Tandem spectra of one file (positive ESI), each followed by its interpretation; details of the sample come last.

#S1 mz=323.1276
291.1013/1000 <C19H15O3+>
323.1275/583 <precursor>
161.0597/561 <C10H9O2+>
259.0755/294 <C18H11O2+>
231.0803/232 <C17H11O+>
263.1064/204 <C18H15O2+>
260.0834/190 <C18H12O2+•>
276.0775/153 <C18H12O3+•>
137.0598/113 <C8H9O2+>
199.0752/107 <C13H11O2+>
248.0835/94
203.0858/83 <C16H11+>
95.0854/79 <C7H11+>
81.0703/68 <C6H9+>
Result: The ion is C20H19O4+. Retention time: 393 s.

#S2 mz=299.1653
145.1012/1000
131.0855/892
171.1168/745 <C13H15+>
253.1946/696
299.1633/302 <precursor>
109.1012/294 <C8H13+>
211.1479/258 <C16H19+>
197.1323/253 <C15H17+>
157.1013/244 <C12H13+>
183.1168/212 <C14H15+>
95.0856/209 <C7H11+>
147.1168/191
155.0855/180 <C12H11+>
133.1012/175
Result: The ion is C19H23O3+. Retention time: 319 s.

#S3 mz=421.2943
147.0440/1000 <C9H7O2+>
95.0855/382 <C7H11+>
81.0701/351 <C6H9+>
109.1014/262 <C8H13+>
83.0856/245 <C6H11+>
69.0704/208 <C5H9+>
165.0551/206 <C9H9O3+>
133.1013/188
123.1167/181 <C9H15+>
121.1009/163
157.1014/142 <C12H13+>
107.0854/141 <C8H11+>
97.1011/135 <C7H13+>
159.1167/135
Result: C25H41O5+; most likely C25H40O5 as [M+H]+. No structure assigned. Retention time: 357 s.

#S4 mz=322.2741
322.2742/1000 <precursor>
109.1012/273 <C8H13+>
304.2626/223 <C20H34NO+>
278.2845/205 <C19H36N+>
95.0855/176 <C7H11+>
81.0701/167 <C6H9+>
121.1013/132
304.1937/110
276.2684/108 <C19H34N+>
149.1326/108 <C11H17+>
69.0702/96 <C5H9+>
123.1170/85 <C9H15+>
304.2311/74
83.0857/73 <C6H11+>
Result: The ion is C20H36NO2+. Retention time: 270 s.

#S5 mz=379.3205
361.3100/1000 <C24H41O2+>
95.0855/989 <C7H11+>
81.0700/898 <C6H9+>
121.1010/774
57.0704/605 <C4H9+>
109.1012/583 <C8H13+>
93.0699/555 <C7H9+>
135.1165/520 <C10H15+>
107.0854/500 <C8H11+>
67.0545/464 <C5H7+>
379.3239/439 <precursor>
149.1323/385 <C11H17+>
83.0857/338 <C6H11+>
69.0702/331 <C5H9+>
Result: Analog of FA 18:3;O; mass difference +84.0939, +C6H12. Ion C24H43O3+, neutral C24H42O3. Suggests C6H12 more (longer chain). Treat the relationship as a lead only. Retention time: 330 s.

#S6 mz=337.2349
337.2349/1000 <precursor>
81.0700/105 <C6H9+>
95.0856/96 <C7H11+>
109.1011/85 <C8H13+>
107.0854/76 <C8H11+>
145.1015/51
67.0546/49 <C5H7+>
319.2275/45
147.1163/45
121.1012/44
159.1165/43
135.1169/43 <C10H15+>
133.1014/38
55.0548/36 <C4H7+>
Result: The ion is C18H34NaO4+. Another ion of the same compound would help confirm this. Retention time: 375 s.

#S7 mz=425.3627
95.0855/1000 <C7H11+>
81.0700/799 <C6H9+>
407.3516/681
389.3407/606
109.1012/583 <C8H13+>
121.1012/499
67.0546/437 <C5H7+>
107.0855/435 <C8H11+>
93.0700/381 <C7H9+>
83.0857/373 <C6H11+>
69.0702/367 <C5H9+>
57.0704/360 <C4H9+>
71.0858/310 <C5H11+>
135.1167/304 <C10H15+>
Result: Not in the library, but it fragments like MG 24:1 offset by -16.0313 = -CH4. Ion C26H49O4+, neutral C26H48O4. The formula is firmer than the structure. Retention time: 365 s.

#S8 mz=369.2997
351.2897/1000 <C22H39O3+>
81.0701/792 <C6H9+>
333.2788/731 <C22H37O2+>
95.0855/571 <C7H11+>
57.0704/527 <C4H9+>
121.1010/502
67.0546/468 <C5H7+>
109.1012/448 <C8H13+>
93.0698/428 <C7H9+>
135.1168/366 <C10H15+>
107.0854/357 <C8H11+>
71.0858/284 <C5H11+>
69.0701/268 <C5H9+>
351.2039/239
Result: The ion is C22H41O4+. Retention time: 299 s.

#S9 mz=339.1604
339.1599/1000 <precursor>
222.1026/852 <C14H12N3+>
195.0916/104 <C13H11N2+>
307.0970/34
Result: C22H19N4+; most likely C22H18N4 as [M+H]+. No structure assigned. Likely class: Indoles and derivatives. Retention time: 321 s.
Candidates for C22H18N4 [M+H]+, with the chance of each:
  2,5-bis(3-indolylmethyl)pyrazine, c1ccc2c(Cc3cnc(Cc4c[nH]c5ccccc45)cn3)c[nH]c2c1 (45%)
  none of these (55%)

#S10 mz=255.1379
255.1378/1000 <precursor>
209.1327/277 <C16H17+>
213.0913/263 <C14H13O2+>
227.1432/250 <C16H19O+>
173.0960/247 <C12H13O+>
157.1012/217 <C12H13+>
185.0962/195 <C13H13O+>
199.1114/195 <C14H15O+>
213.1272/193 <C15H17O+>
55.0184/161 <C3H3O+>
145.1011/148
199.1486/140 <C15H19+>
131.0855/128
181.1008/128 <C14H13+>
Result: The ion is C17H19O2+. Retention time: 311 s.

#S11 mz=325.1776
325.1779/1000 <precursor>
201.0885/94 <C11H14NaO2+>
163.0755/88 <C10H11O2+>
200.0810/78 <C11H13NaO2+•>
81.0702/74 <C6H9+>
95.0854/70 <C7H11+>
109.1012/62 <C8H13+>
93.0698/55 <C7H9+>
151.0756/54 <C9H11O2+>
148.0856/53
297.1486/53
279.1371/52
137.0594/49 <C8H9O2+>
67.0546/46 <C5H7+>
Result: The ion is C19H26NaO3+. Another ion of the same compound would help confirm this. Retention time: 342 s.

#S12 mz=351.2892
95.0854/1000 <C7H11+>
81.0700/950 <C6H9+>
107.0855/828 <C8H11+>
121.1012/826
287.2012/751
67.0546/691 <C5H7+>
333.2784/671 <C22H37O2+>
135.1166/647 <C10H15+>
333.2054/641
109.1013/624 <C8H13+>
57.0703/538 <C4H9+>
167.1069/522 <C10H15O2+>
93.0699/488 <C7H9+>
119.0855/408 <C9H11+>
Result: The ion is C22H39O3+. Possibly an in-source product of S8. Retention time: 300 s.

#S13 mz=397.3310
81.0701/1000 <C6H9+>
361.3102/928 <C24H41O2+>
95.0856/907 <C7H11+>
379.3203/895 <C24H43O3+>
57.0704/622
109.1013/607 <C8H13+>
67.0546/526 <C5H7+>
121.1011/500
107.0856/430 <C8H11+>
135.1169/415 <C10H15+>
93.0700/405 <C7H9+>
69.0702/324
83.0857/302 <C6H11+>
71.0858/287
Result: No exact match. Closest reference: FA 20:2 ([M+H]+ 309.2788), shifted by +88.0524 (+C4H8O2). Likely C24H44O4, observed as [M+H]+. The link is tentative. Retention time: 330 s.

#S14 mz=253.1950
253.1951/1000 <precursor>
197.1323/397 <C15H17+>
211.1479/308 <C16H19+>
155.0855/285 <C12H11+>
183.1166/197 <C14H15+>
171.1168/168 <C13H15+>
238.1715/156 <C18H22+•>
98.9842/113
169.1011/103 <C13H13+>
95.0855/94 <C7H11+>
157.1010/93 <C12H13+>
159.1170/79
81.0700/73 <C6H9+>
211.1131/71
Result: The ion is C19H25+. Retention time: 317 s.

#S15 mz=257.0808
257.0807/1000 <precursor>
153.0182/552 <C7H5O4+>
131.0491/368 <C9H7O+>
211.1481/61
103.0541/51 <C8H7+>
197.1325/51
201.0907/50 <C13H13O2+>
215.1428/37
229.1592/33
169.1011/32 <C13H13+>
145.1009/32
171.0281/31
95.0855/30
155.0854/29 <C12H11+>
Result: C15H13O4+; most likely C15H12O4 as [M+H]+. No structure assigned. Retention time: 304 s.
Candidates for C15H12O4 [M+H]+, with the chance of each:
  Pinocembrin, O=C1CC(c2ccccc2)Oc2cc(O)cc(O)c21 (48%)
  Pinocembrin chalcone, O=C(C=Cc1ccccc1)c1c(O)cc(O)cc1O (8%)
  none of these (44%)

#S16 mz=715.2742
137.0597/1000 <C8H9O2+>
271.0966/259 <C16H15O4+>
131.0490/197 <C9H7O+>
163.0756/162 <C10H11O2+>
265.0857/91 <C17H13O3+>
241.0854/73 <C15H13O3+>
475.1735/71
273.1116/56 <C16H17O4+>
297.1118/53 <C18H17O4+>
175.0748/53 <C11H11O2+>
189.0910/51 <C12H13O2+>
239.0701/50 <C15H11O3+>
187.0750/46 <C12H11O2+>
177.0543/41 <C10H9O3+>
Result: C40H43O12+; most likely C40H42O12 as [M+H]+. No structure assigned. Likely class: Furanoid lignans. Retention time: 303 s.

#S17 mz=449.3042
449.3099/1000 <precursor>
157.1012/782 <C12H13+>
133.1011/528
171.1170/414 <C13H15+>
131.0855/386
145.1012/380
109.1011/374 <C8H13+>
107.0854/364 <C8H11+>
183.1162/327 <C14H15+>
251.1803/313 <C19H23+>
403.3003/312 <C29H39O+>
135.1170/305 <C10H15+>
195.1171/300 <C15H15+>
185.1326/293 <C14H17+>
Result: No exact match. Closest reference: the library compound, CC(C)=CC1CC(C2CCC3(C)C4=CCC5C(C)(C)C(O)CCC5(C)C4CC(C=O)=C23)C(O)O1 ([M+H-2H2O]+ 433.3101), shifted by +15.9949 (+O). That gives C30H41O3+. Probably an extra oxygen (hydroxylated or oxidized form); the site is not known. The formula is firmer than the structure. Retention time: 373 s.

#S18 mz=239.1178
239.1180/1000 <precursor>
211.1230/146 <C14H15N2+>
224.0944/130 <C14H12N2O+•>
196.1123/111 <C14H14N+>
196.0988/82 <C13H12N2+•>
181.0884/79 <C13H11N+•>
194.0965/75 <C14H12N+>
83.0492/55 <C5H7O+>
168.0809/39 <C12H10N+>
122.0601/31 <C7H8NO+>
222.0916/29 <C15H12NO+>
130.0650/29 <C9H8N+>
167.0730/29 <C12H9N+•>
117.0572/28 <C8H7N+•>
Result: C15H15N2O+; most likely C15H14N2O as [M+H]+. No structure assigned. Likely class: Indoles and derivatives. Retention time: 333 s.

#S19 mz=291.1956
291.1949/1000 <precursor>
273.1846/414 <C18H25O2+>
121.1012/383
95.0855/380 <C7H11+>
109.1012/357 <C8H13+>
81.0700/356 <C6H9+>
135.1167/327 <C10H15+>
107.0855/299 <C8H11+>
245.1903/293 <C17H25O+>
93.0700/270 <C7H9+>
273.2201/254
149.1326/245 <C11H17+>
245.1542/209 <C16H21O2+>
133.1013/200
Result: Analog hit: FA 18:3;O | [M+H-H2O]+ | delta +13.9793 | +O -H2. That gives C18H27O3+. The formula is firmer than the structure. Retention time: 341 s.

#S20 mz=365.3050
347.2950/1000 <C23H39O2+>
81.0701/978 <C6H9+>
95.0855/788 <C7H11+>
365.3047/710 <precursor>
57.0704/689 <C4H9+>
67.0546/561 <C5H7+>
121.1011/551
109.1010/544 <C8H13+>
107.0856/532 <C8H11+>
135.1168/520 <C10H15+>
93.0699/512 <C7H9+>
133.1007/391
69.0702/334 <C5H9+>
83.0857/309 <C6H11+>
Result: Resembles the [M+H]+ spectrum of FA 18:2;O (m/z 297.2424); the precursor differs by +C5H8. Likely C23H40O3, observed as [M+H]+. Treat the relationship as a lead only. Retention time: 315 s.

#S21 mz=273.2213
273.2210/1000 <precursor>
255.2106/311 <C19H27+>
109.1012/237 <C8H13+>
163.1115/220 <C11H15O+>
199.1482/199 <C15H19+>
95.0855/190 <C7H11+>
227.1792/174 <C17H23+>
131.0855/169
107.0855/167 <C8H11+>
133.1011/167
255.1743/158
81.0700/157 <C6H9+>
145.1010/152
149.0961/152 <C10H13O+>
Result: The ion is C19H29O+. Retention time: 325 s.

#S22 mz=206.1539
206.1539/1000 <precursor>
74.0967/831 <C4H12N+>
105.0699/821 <C8H9+>
57.0704/138 <C4H9+>
133.0648/86 <C9H9O+>
91.0543/74 <C7H7+>
150.0914/59 <C9H12NO+>
Result: C13H20NO+; most likely C13H19NO as [M+H]+. No structure assigned. Retention time: 272 s.
Candidates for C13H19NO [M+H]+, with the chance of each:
  N-(2-methylpropyl)-3-phenylpropanamide, CC(C)CNC(=O)CCc1ccccc1 (49%)
  none of these (51%)

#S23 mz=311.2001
311.2014/1000 <precursor>
251.1793/660 <C19H23+>
145.1013/631
236.1561/568 <C18H20+•>
137.0597/438 <C8H9O2+>
265.1596/284 <C19H21O+>
195.1166/266 <C15H15+>
209.1331/198 <C16H17+>
95.0857/193 <C7H11+>
107.0856/181 <C8H11+>
81.0702/152 <C6H9+>
251.1070/126
279.1011/117
223.1485/110 <C17H19+>
Result: The ion is C21H27O2+. Retention time: 308 s.
Candidates, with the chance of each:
  Methyl 7,15-dihydroxydehydroabietate, COC(=O)C1(C)CCCC2(C)c3ccc(C(C)(C)O)cc3C(O)CC12 as [M+H-2H2O]+ (19%)
  COC(=O)C1(C)CCCC2(C)C1=CC(O)c1cc(C(C)C)ccc12 as [M+H-H2O]+ (17%)
  none of these (64%)

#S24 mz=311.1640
265.1586/1000 <C19H21O+>
283.1690/926 <C19H23O2+>
223.1117/554 <C16H15O+>
311.1636/282 <precursor>
267.1741/184 <C19H23O+>
222.1038/175 <C16H14O+•>
225.1273/132 <C16H17O+>
195.1166/109 <C15H15+>
250.1351/57
Result: The ion is C20H23O3+. Retention time: 381 s.

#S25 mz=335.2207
335.2200/1000 <precursor>
317.2106/250 <C20H29O3+>
271.2055/151 <C19H27O+>
95.0855/131 <C7H11+>
81.0698/116 <C6H9+>
133.1008/113
289.1801/112
299.2000/109 <C20H27O2+>
107.0852/95 <C8H11+>
147.1166/95
109.1011/94 <C8H13+>
289.2150/90
105.0703/86 <C8H9+>
173.1326/86 <C13H17+>
Result: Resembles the [M+H-2H2O]+ spectrum of FA 18:2;O3 (m/z 293.2111); the precursor differs by +C2H2O. Ion formula C20H31O4+. Treat the relationship as a lead only. Retention time: 289 s.

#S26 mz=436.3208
436.3211/1000 <precursor>
390.3156/962 <C28H40N+>
136.1121/321 <C9H14N+>
418.3107/233 <C29H40NO+>
173.1325/125 <C13H17+>
109.1012/101 <C8H13+>
159.1170/95
133.1010/80
255.2108/54 <C19H27+>
185.1323/44 <C14H17+>
188.1430/41 <C13H18N+>
Result: The ion is C29H42NO2+. Likely class: Prenol lipids. Retention time: 338 s.

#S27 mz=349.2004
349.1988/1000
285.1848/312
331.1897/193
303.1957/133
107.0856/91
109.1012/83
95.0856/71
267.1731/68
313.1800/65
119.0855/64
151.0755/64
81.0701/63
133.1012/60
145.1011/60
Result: No confident match or formula. Retention time: 277 s.

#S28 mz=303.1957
303.1953/1000 <precursor>
285.1848/263 <C19H25O2+>
257.1898/123 <C18H25O+>
243.1378/105 <C16H19O2+>
229.1229/98 <C15H17O2+>
187.0753/84
257.1538/83 <C17H21O2+>
119.0854/75 <C9H11+>
107.0855/73 <C8H11+>
201.0916/65
95.0857/64 <C7H11+>
109.1012/62 <C8H13+>
243.1746/61 <C17H23O+>
133.1013/60
Result: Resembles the [M+H]+ spectrum of parthenolide (C=C1C(=O)OC2C1CCC(C)=CCCC1(C)OC21, m/z 249.1485); the precursor differs by +C4H6. That gives C19H26O3 ([M+H]+). The link is tentative. Retention time: 275 s.

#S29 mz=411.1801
323.1277/1000 <C20H19O4+>
291.1014/569 <C19H15O3+>
263.1070/260 <C18H15O2+>
293.0804/136 <C18H13O4+>
276.0779/129 <C18H12O3+•>
248.0825/102 <C17H12O2+•>
71.0494/102 <C4H7O+>
231.0802/95 <C17H11O+>
308.1041/85
277.0864/63 <C18H13O3+>
259.0756/59
260.0839/59
292.1091/58
137.0595/48 <C8H9O2+>
Result: The ion is C24H27O6+. Retention time: 342 s.

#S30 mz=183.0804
105.0335/1000 <C7H5O+>
183.0805/214 <precursor>
155.0854/66 <C12H11+>
168.0934/47
Result: The ion is C13H11O+. Likely class: Benzene and substituted derivatives. Retention time: 326 s.

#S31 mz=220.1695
220.1694/1000 <precursor>
88.1121/843 <C5H14N+>
105.0699/619 <C8H9+>
122.0965/124 <C8H12N+>
71.0859/85 <C5H11+>
91.0540/61 <C7H7+>
Result: C14H22NO+; most likely C14H21NO as [M+H]+. No structure assigned. Retention time: 302 s.

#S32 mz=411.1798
323.1277/1000 <C20H19O4+>
291.1014/492 <C19H15O3+>
263.1068/180 <C18H15O2+>
276.0779/98
293.0807/97 <C18H13O4+>
231.0801/93 <C17H11O+>
71.0494/73 <C4H7O+>
308.1048/73
292.1088/62
248.0828/62
277.0854/52 <C18H13O3+>
203.0863/51 <C16H11+>
259.0756/50
137.0595/48 <C8H9O2+>
Result: The ion is C24H27O6+. Retention time: 305 s.

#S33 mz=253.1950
253.1949/1000 <precursor>
238.1716/415 <C18H22+•>
197.1323/383 <C15H17+>
211.1481/216 <C16H19+>
155.0856/205 <C12H11+>
169.1013/139 <C13H13+>
183.1166/127 <C14H15+>
171.1166/108 <C13H15+>
95.0857/90 <C7H11+>
133.1012/78
225.1650/60
159.1168/59
211.1129/58
223.1476/57 <C17H19+>
Result: The ion is C19H25+. Retention time: 292 s.

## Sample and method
Source given for the study: environmental samples
Acquired on: Q Exactive
Study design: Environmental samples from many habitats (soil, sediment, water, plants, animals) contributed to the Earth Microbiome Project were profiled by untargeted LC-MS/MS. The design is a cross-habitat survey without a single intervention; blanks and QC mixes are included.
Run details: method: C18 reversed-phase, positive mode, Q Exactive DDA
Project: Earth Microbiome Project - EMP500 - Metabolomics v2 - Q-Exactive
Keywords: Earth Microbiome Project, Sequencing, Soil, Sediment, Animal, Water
